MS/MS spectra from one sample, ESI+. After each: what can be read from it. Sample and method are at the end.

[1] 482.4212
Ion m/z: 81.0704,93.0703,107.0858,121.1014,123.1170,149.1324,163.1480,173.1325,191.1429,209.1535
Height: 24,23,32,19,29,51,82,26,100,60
annotation: C6H9+,C7H9+,C8H11+,C9H13+,C9H15+,C11H17+,C12H19+,C13H17+,C13H19O+,C13H21O2+
-> Ion C29H56NO4+, likely [M+NH4]+ of C29H52O4; structure open. (p = 0.92). tR 7.2 min.

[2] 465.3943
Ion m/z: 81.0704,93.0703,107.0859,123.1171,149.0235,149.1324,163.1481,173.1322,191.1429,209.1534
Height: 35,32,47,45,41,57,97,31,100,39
annotation: C6H9+,C7H9+,C8H11+,C9H15+,-,C11H17+,C12H19+,C13H17+,C13H19O+,C13H21O2+
-> Tentative composition C29H53O4+. (p = 0.77). tR 7.2 min.

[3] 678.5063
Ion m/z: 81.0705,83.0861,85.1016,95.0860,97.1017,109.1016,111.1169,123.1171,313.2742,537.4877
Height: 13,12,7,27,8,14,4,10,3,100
annotation: C6H9+,C6H11+,C6H13+,C7H11+,C7H13+,C8H13+,-,C9H15+,-,C34H65O4+
-> PE 31:0, C36H72NO8P, [M+H]+; phosphatidylethanolamine by its class-specific fragments. tR 7.2 min.

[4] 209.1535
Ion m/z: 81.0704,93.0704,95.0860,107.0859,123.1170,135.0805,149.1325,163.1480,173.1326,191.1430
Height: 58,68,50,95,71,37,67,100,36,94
annotation: C6H9+,C7H9+,C7H11+,C8H11+,C9H15+,C9H11O+,C11H17+,C12H19+,C13H17+,C13H19O+
-> The ion is C13H21O2+. (p = 1.00). tR 7.2 min.

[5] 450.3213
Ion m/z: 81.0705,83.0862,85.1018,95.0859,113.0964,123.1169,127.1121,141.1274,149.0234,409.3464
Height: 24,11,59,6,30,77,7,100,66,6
annotation: C6H9+,C6H11+,C6H13+,C7H11+,C7H13O+,C9H15+,C8H15O+,C9H17O+,C8H5O3+,-
-> The ion is C26H44NO5+. Likely class: Benzene and substituted derivatives. (p = 0.97). tR 7.2 min.

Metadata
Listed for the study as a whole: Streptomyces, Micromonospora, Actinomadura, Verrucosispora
Instrument: Q Exactive
Sample metadata: extract: ethyl acetate; medium: medium A1; time: 7 days; material: bacterial culture crude extract; method: Q Exactive, C18, positive mode; strain: PTE-037
Study: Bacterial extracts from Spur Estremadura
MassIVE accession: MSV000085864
